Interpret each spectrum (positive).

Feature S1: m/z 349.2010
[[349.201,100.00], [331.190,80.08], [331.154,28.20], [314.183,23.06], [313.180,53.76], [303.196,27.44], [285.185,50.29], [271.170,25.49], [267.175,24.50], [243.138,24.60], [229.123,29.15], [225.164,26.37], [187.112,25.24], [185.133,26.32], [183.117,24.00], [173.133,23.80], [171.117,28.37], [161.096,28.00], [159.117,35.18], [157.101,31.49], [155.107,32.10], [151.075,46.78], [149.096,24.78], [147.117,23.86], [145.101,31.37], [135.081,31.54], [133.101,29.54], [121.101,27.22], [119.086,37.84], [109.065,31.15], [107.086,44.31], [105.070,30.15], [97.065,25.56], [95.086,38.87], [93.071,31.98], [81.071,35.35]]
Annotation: Ion formula C20H29O5+; adduct and structure open. Estimated probability 1.00. Retention time: 490 s.
Annotated peaks: 81.071 C6H9+; 93.071 C7H9+; 95.086 C7H11+; 97.065 C6H9O+; 105.070 C8H9+; 107.086 C8H11+; 109.065 C7H9O+; 119.086 C9H11+; 135.081 C9H11O+; 147.117 C11H15+; 149.096 C10H13O+; 151.075 C9H11O2+ (loss of C11H18O3); 155.107 C9H15O2+ (loss of C11H14O3); 159.117 C12H15+ (loss of C8H14O5); 161.096 C11H13O+ (loss of C9H16O4); 171.117 C13H15+ (loss of C7H14O5); 173.133 C13H17+ (loss of C7H12O5); 183.117 C14H15+ (loss of C6H14O5); 185.133 C14H17+ (loss of C6H12O5); 187.112 C13H15O+ (loss of C7H14O4); 225.164 C17H21+ (loss of C3H8O5); 229.123 C15H17O2+ (loss of C5H12O3); 243.138 C16H19O2+ (loss of C4H10O3); 267.175 C19H23O+ (loss of CH6O4); 271.170 C18H23O2+ (loss of C2H6O3); 285.185 C19H25O2+ (loss of CH2O2 + H2O); 303.196 C19H27O3+ (loss of CH2O2); 313.180 C20H25O3+ (loss of 2 H2O); 331.190 C20H27O4+ (loss of H2O); 349.201 C20H29O5+ (precursor)

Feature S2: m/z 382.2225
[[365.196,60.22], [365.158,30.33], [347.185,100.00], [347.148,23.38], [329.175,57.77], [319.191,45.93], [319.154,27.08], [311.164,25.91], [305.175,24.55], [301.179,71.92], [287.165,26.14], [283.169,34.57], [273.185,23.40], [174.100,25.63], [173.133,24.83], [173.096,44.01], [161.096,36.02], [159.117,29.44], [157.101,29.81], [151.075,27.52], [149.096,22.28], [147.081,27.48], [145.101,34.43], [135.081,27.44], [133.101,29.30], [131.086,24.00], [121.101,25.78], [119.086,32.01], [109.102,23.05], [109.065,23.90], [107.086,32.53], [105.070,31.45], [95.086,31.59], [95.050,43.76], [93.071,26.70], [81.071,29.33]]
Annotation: C20H32NO6+; most likely C20H28O6 as [M+NH4]+. No structure assigned. Estimated probability 0.96. Retention time: 488 s.
Annotated peaks: 81.071 C6H9+; 93.071 C7H9+; 95.050 C6H7O+; 95.086 C7H11+; 105.070 C8H9+; 107.086 C8H11+; 109.065 C7H9O+; 109.102 C8H13+; 119.086 C9H11+; 131.086 C10H11+; 135.081 C9H11O+; 147.081 C10H11O+; 149.096 C10H13O+; 151.075 C9H11O2+; 159.117 C12H15+; 161.096 C11H13O+; 173.096 C12H13O+; 173.133 C13H17+; 273.185 C18H25O2+ (loss of C2H7NO4); 287.165 C18H23O3+ (loss of C2H9NO3); 305.175 C18H25O4+ (loss of C2H7NO2); 319.154 C18H23O5+ (loss of C2H9NO); 319.191 C19H27O4+ (loss of CH5NO2); 329.175 C20H25O4+ (loss of 2 H2O + NH3); 347.185 C20H27O5+ (loss of H2O + NH3); 365.196 C20H29O6+ (loss of NH3)

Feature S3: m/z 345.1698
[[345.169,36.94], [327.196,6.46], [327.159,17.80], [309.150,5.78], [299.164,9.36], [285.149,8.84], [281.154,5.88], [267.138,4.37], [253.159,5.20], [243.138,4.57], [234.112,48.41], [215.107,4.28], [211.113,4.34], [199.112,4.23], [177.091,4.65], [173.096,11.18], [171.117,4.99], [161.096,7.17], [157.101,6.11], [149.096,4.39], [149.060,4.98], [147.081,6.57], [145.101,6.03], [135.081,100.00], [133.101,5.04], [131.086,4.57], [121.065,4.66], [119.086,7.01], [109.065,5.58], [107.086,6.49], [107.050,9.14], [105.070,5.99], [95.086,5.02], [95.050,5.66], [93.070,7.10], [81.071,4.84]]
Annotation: Ion formula C20H25O5+; adduct and structure open. Estimated probability 1.00. Retention time: 486 s.
Annotated peaks: 81.071 C6H9+; 93.070 C7H9+; 95.050 C6H7O+; 95.086 C7H11+; 105.070 C8H9+; 107.050 C7H7O+; 107.086 C8H11+; 109.065 C7H9O+; 119.086 C9H11+; 121.065 C8H9O+; 131.086 C10H11+; 135.081 C9H11O+; 147.081 C10H11O+ (loss of C10H14O4); 149.060 C9H9O2+ (loss of C11H16O3); 149.096 C10H13O+ (loss of C10H12O4); 161.096 C11H13O+ (loss of C9H12O4); 171.117 C13H15+ (loss of C7H10O5); 173.096 C12H13O+ (loss of C8H12O4); 177.091 C11H13O2+ (loss of C9H12O3); 199.112 C14H15O+ (loss of C6H10O4); 211.113 C15H15O+ (loss of C5H10O4); 215.107 C14H15O2+ (loss of C6H10O3); 243.138 C16H19O2+ (loss of C4H6O3); 253.159 C18H21O+ (loss of C2H4O4); 267.138 C18H19O2+ (loss of C2H6O3); 281.154 C19H21O2+ (loss of CH2O2 + H2O); 285.149 C18H21O3+ (loss of C2H4O2); 299.164 C19H23O3+ (loss of CH2O2); 327.159 C20H23O4+ (loss of H2O); 345.169 C20H25O5+ (precursor)

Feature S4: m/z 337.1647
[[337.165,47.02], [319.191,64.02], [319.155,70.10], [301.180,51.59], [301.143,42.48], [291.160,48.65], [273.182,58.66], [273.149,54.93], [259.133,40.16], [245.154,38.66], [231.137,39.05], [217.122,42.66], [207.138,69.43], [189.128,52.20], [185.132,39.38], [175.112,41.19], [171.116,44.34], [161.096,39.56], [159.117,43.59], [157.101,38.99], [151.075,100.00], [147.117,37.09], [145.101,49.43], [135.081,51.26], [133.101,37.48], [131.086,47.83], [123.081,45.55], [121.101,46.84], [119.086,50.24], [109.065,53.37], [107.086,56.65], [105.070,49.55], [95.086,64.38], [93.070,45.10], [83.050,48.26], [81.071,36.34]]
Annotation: Ion formula C18H25O6+; adduct and structure open. Estimated probability 1.00. Retention time: 487 s.
Annotated peaks: 81.071 C6H9+; 83.050 C5H7O+; 93.070 C7H9+; 95.086 C7H11+; 105.070 C8H9+; 107.086 C8H11+; 109.065 C7H9O+; 119.086 C9H11+; 123.081 C8H11O+; 131.086 C10H11+; 135.081 C9H11O+; 147.117 C11H15+ (loss of C7H10O6); 151.075 C9H11O2+ (loss of C9H14O4); 159.117 C12H15+ (loss of C6H10O6); 161.096 C11H13O+ (loss of C7H12O5); 175.112 C12H15O+ (loss of C6H10O5); 185.132 C14H17+ (loss of C4H8O6); 189.128 C13H17O+ (loss of C5H8O5); 217.122 C14H17O2+ (loss of C4H8O4); 245.154 C16H21O2+ (loss of C2H4O4); 259.133 C16H19O3+ (loss of C2H6O3); 273.149 C17H21O3+ (loss of CH2O2 + H2O); 291.160 C17H23O4+ (loss of CH2O2); 301.143 C18H21O4+ (loss of 2 H2O); 319.155 C18H23O5+ (loss of H2O); 337.165 C18H25O6+ (precursor)

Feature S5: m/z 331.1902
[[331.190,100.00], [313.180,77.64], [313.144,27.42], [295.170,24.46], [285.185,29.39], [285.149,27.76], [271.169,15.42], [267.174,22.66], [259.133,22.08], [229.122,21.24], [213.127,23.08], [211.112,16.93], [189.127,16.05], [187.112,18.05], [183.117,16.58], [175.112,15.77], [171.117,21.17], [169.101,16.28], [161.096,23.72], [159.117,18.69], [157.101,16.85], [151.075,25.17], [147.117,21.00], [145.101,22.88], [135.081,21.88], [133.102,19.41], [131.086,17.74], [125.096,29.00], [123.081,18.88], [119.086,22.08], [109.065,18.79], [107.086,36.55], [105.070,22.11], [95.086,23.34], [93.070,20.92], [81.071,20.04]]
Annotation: Ion formula C20H27O4+; adduct and structure open. Estimated probability 1.00. Retention time: 488 s.
Annotated peaks: 81.071 C6H9+; 93.070 C7H9+; 95.086 C7H11+; 105.070 C8H9+; 107.086 C8H11+; 109.065 C7H9O+; 119.086 C9H11+; 123.081 C8H11O+; 125.096 C8H13O+; 131.086 C10H11+; 135.081 C9H11O+ (loss of C11H16O3); 147.117 C11H15+ (loss of C9H12O4); 151.075 C9H11O2+ (loss of C11H16O2); 159.117 C12H15+ (loss of C8H12O4); 161.096 C11H13O+ (loss of C9H14O3); 169.101 C13H13+ (loss of C7H14O4); 171.117 C13H15+ (loss of C7H12O4); 175.112 C12H15O+ (loss of C8H12O3); 183.117 C14H15+ (loss of C6H12O4); 187.112 C13H15O+ (loss of C7H12O3); 189.127 C13H17O+ (loss of C7H10O3); 211.112 C15H15O+ (loss of C5H12O3); 213.127 C15H17O+ (loss of C5H10O3); 229.122 C15H17O2+ (loss of C5H10O2); 285.149 C18H21O3+ (loss of C2H6O); 285.185 C19H25O2+ (loss of CH2O2); 295.170 C20H23O2+ (loss of 2 H2O); 313.180 C20H25O3+ (loss of H2O); 331.190 C20H27O4+ (precursor)

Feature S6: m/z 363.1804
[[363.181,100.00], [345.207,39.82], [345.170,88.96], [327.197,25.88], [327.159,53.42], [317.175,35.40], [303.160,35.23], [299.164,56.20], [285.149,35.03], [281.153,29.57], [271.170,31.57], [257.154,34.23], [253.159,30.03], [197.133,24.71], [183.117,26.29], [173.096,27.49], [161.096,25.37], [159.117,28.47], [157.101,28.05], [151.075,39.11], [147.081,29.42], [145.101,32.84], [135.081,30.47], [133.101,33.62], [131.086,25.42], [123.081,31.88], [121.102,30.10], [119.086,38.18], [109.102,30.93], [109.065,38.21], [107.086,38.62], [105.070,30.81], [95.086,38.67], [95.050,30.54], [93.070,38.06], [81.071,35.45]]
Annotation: Ion formula C20H27O6+; adduct and structure open. Estimated probability 1.00. Retention time: 488 s.
Annotated peaks: 81.071 C6H9+; 93.070 C7H9+; 95.050 C6H7O+; 95.086 C7H11+; 105.070 C8H9+; 107.086 C8H11+; 109.065 C7H9O+; 109.102 C8H13+; 119.086 C9H11+; 123.081 C8H11O+; 131.086 C10H11+; 135.081 C9H11O+; 147.081 C10H11O+; 151.075 C9H11O2+; 159.117 C12H15+; 161.096 C11H13O+; 173.096 C12H13O+ (loss of C8H14O5); 183.117 C14H15+ (loss of C6H12O6); 197.133 C15H17+ (loss of C5H10O6); 253.159 C18H21O+ (loss of C2H6O5); 257.154 C17H21O2+ (loss of C3H6O4); 271.170 C18H23O2+ (loss of C2H4O4); 285.149 C18H21O3+ (loss of C2H6O3); 299.164 C19H23O3+ (loss of CH2O2 + H2O); 303.160 C18H23O4+ (loss of C2H4O2); 317.175 C19H25O4+ (loss of CH2O2); 327.159 C20H23O4+ (loss of 2 H2O); 345.170 C20H25O5+ (loss of H2O); 363.181 C20H27O6+ (precursor)

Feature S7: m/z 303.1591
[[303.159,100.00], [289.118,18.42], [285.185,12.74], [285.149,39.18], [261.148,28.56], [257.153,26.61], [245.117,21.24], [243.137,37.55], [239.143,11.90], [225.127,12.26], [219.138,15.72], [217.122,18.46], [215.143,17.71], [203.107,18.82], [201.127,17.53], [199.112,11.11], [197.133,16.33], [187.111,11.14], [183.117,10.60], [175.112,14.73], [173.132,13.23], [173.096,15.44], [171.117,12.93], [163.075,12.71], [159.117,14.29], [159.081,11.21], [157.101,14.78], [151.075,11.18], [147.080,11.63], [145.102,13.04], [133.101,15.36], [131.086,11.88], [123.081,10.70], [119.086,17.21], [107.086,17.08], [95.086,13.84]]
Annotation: Ion formula C18H23O4+; adduct and structure open. Estimated probability 1.00. Retention time: 485 s.
Annotated peaks: 95.086 C7H11+; 107.086 C8H11+ (loss of C10H12O4); 119.086 C9H11+ (loss of C9H12O4); 123.081 C8H11O+ (loss of C10H12O3); 131.086 C10H11+ (loss of C8H12O4); 147.080 C10H11O+ (loss of C8H12O3); 151.075 C9H11O2+ (loss of C9H12O2); 159.081 C11H11O+ (loss of C7H12O3); 159.117 C12H15+ (loss of C6H8O4); 163.075 C10H11O2+ (loss of C8H12O2); 171.117 C13H15+ (loss of C5H8O4); 173.096 C12H13O+ (loss of C6H10O3); 173.132 C13H17+ (loss of C5H6O4); 175.112 C12H15O+ (loss of C6H8O3); 183.117 C14H15+ (loss of C4H8O4); 187.111 C13H15O+ (loss of C5H8O3); 197.133 C15H17+ (loss of C3H6O4); 199.112 C14H15O+ (loss of C4H8O3); 201.127 C14H17O+ (loss of C4H6O3); 203.107 C13H15O2+ (loss of C5H8O2); 215.143 C15H19O+ (loss of C3H4O3); 219.138 C14H19O2+ (loss of C4H4O2); 225.127 C16H17O+ (loss of C2H6O3); 239.143 C17H19O+ (loss of CH2O2 + H2O); 245.117 C15H17O3+ (loss of C3H6O); 257.153 C17H21O2+ (loss of CH2O2); 261.148 C16H21O3+ (loss of C2H2O); 285.149 C18H21O3+ (loss of H2O); 303.159 C18H23O4+ (precursor)

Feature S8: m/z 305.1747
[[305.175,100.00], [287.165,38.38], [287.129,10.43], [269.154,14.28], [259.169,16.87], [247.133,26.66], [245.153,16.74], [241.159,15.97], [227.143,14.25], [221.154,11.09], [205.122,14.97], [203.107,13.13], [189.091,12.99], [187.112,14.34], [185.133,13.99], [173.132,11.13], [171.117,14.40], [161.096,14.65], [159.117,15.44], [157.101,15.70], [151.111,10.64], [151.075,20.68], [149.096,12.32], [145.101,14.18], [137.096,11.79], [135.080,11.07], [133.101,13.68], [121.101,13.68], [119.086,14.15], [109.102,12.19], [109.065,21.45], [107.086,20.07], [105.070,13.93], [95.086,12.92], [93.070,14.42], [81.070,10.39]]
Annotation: Ion formula C18H25O4+; adduct and structure open. Estimated probability 1.00. Retention time: 485 s.
Annotated peaks: 81.070 C6H9+; 93.070 C7H9+; 95.086 C7H11+; 105.070 C8H9+; 107.086 C8H11+ (loss of C10H14O4); 109.065 C7H9O+ (loss of C11H16O3); 109.102 C8H13+ (loss of C10H12O4); 119.086 C9H11+ (loss of C9H14O4); 135.080 C9H11O+ (loss of C9H14O3); 137.096 C9H13O+ (loss of C9H12O3); 149.096 C10H13O+ (loss of C8H12O3); 151.075 C9H11O2+ (loss of C9H14O2); 151.111 C10H15O+ (loss of C8H10O3); 159.117 C12H15+ (loss of C6H10O4); 161.096 C11H13O+ (loss of C7H12O3); 171.117 C13H15+ (loss of C5H10O4); 173.132 C13H17+ (loss of C5H8O4); 185.133 C14H17+ (loss of C4H8O4); 187.112 C13H15O+ (loss of C5H10O3); 189.091 C12H13O2+ (loss of C6H12O2); 203.107 C13H15O2+ (loss of C5H10O2); 205.122 C13H17O2+ (loss of C5H8O2); 221.154 C14H21O2+ (loss of C4H4O2); 227.143 C16H19O+ (loss of C2H6O3); 241.159 C17H21O+ (loss of CH2O2 + H2O); 245.153 C16H21O2+ (loss of C2H4O2); 247.133 C15H19O3+ (loss of C3H6O); 259.169 C17H23O2+ (loss of CH2O2); 269.154 C18H21O2+ (loss of 2 H2O); 287.165 C18H23O3+ (loss of H2O); 305.175 C18H25O4+ (precursor)

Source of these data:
Source given for the study: environmental samples
Acquired on: Q Exactive
Preparation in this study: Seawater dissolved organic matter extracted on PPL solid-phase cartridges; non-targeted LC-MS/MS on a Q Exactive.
Sample metadata: setting: California Current Ecosystem, summer 2019; extract: PPL solid-phase extraction; material: seawater dissolved organic matter, PPL extract
Title: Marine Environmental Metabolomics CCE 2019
